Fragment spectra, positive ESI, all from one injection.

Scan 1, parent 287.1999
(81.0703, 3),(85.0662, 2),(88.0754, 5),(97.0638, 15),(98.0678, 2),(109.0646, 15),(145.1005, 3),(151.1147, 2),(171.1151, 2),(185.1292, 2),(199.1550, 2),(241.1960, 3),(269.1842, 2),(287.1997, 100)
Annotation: Ion formula C19H27O2+; adduct and structure open. Likely class: Steroids and steroid derivatives. Confidence 1.00. Observed at 4.7 min.
Possible structures for C19H26O2 [M+H]+ (probability): 4-Androstene-3,17-dione, CC12CCC3C(CCC4=CC(=O)CCC43C)C1CCC2=O 26%; CC1C(=O)CCC2C1CC1C2CCC2=CC(=O)CCC21C 9%; CC12CCC3C(CCC4=CC(=O)CCC43C)C1=CCC2O 6%; CC12CCC(=O)C=C1CCC1C2CCC2(C)C1CC1OC12 3%; none of these 56%
Annotated peaks: 81.0703: C6H9+; 97.0638: C6H9O+ (C13H18O lost); 109.0646: C7H9O+ (C12H18O lost); 145.1005: C11H13+ (C8H14O2 lost); 241.1960: C18H25+ (CH2O2 lost); 287.1997: C19H27O2+ precursor

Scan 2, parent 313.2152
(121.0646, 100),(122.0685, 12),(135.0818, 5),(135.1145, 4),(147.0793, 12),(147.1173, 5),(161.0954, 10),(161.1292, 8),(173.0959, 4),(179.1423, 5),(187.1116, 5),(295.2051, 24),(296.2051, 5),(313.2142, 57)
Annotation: C21H29O2+; most likely C21H28O2 as [M+H]+. No structure assigned. Confidence 0.90. Observed at 5.1 min.
Possible structures for C21H28O2 [M+H]+ (probability): Delta(1)-progesterone, CC(=O)C1CCC2C3CCC4=CC(=O)C=CC4(C)C3CCC12C 48%; CCCC12CCC3C(CCC4=CC(=O)C=CC43C)C1CCC2=O 5%; 18-hydroxypregna-1,4,20-trien-3-one, C=CC1CCC2C3CCC4=CC(=O)C=CC4(C)C3CCC12CO 5%; none of these 42%
Annotated peaks: 121.0646: C8H9O+ (C13H20O lost); 147.0793: C10H11O+ (C11H18O lost); 147.1173: C11H15+ (C10H14O2 lost); 161.0954: C11H13O+ (C10H16O lost); 173.0959: C12H13O+ (C9H16O lost); 179.1423: C12H19O+ (C9H10O lost); 187.1116: C13H15O+ (C8H14O lost); 295.2051: C21H27O+ (H2O lost); 313.2142: C21H29O2+ precursor

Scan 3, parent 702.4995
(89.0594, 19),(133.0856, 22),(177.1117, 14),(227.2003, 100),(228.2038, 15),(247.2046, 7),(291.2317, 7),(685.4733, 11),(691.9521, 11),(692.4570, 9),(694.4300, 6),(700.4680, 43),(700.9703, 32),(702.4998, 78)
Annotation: C34H72NO13+; most likely C34H68O13 as [M+NH4]+. No structure assigned. Confidence 0.93. Observed at 6.2 min.
Possible structures for C34H68O13 [M+NH4]+ (probability): CCCCCCCCCCCC(=O)OCCOCCOCCOCCOCCOCCOCCOCCOCCOCCOCCO 44%; none of these 56%
Annotated peaks: 89.0594: C4H9O2+; 133.0856: C6H13O3+; 177.1117: C8H17O4+; 227.2003: C14H27O2+; 247.2046: C17H27O+; 291.2317: C19H31O2+; 685.4733: C34H69O13+ (NH3 lost); 702.4998: C34H72NO13+ precursor

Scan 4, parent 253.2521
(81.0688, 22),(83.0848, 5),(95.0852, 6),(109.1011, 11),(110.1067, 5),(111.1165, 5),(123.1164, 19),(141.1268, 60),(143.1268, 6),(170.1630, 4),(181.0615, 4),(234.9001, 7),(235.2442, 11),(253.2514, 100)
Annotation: Ion formula C17H33O+; adduct and structure open. Confidence 1.00. Observed at 6.6 min.
Annotated peaks: 81.0688: C6H9+ (C11H24O lost); 83.0848: C6H11+ (C11H22O lost); 95.0852: C7H11+ (C10H22O lost); 109.1011: C8H13+ (C9H20O lost); 111.1165: C8H15+ (C9H18O lost); 123.1164: C9H15+ (C8H18O lost); 141.1268: C9H17O+ (C8H16 lost); 253.2514: C17H33O+ precursor

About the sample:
Source: Homo sapiens
MS platform: maXis
Study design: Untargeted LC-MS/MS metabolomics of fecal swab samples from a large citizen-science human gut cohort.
Clinical group: healthy
Material: feces
Extract: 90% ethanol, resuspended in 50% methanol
Study: AmericanGut3K dataset
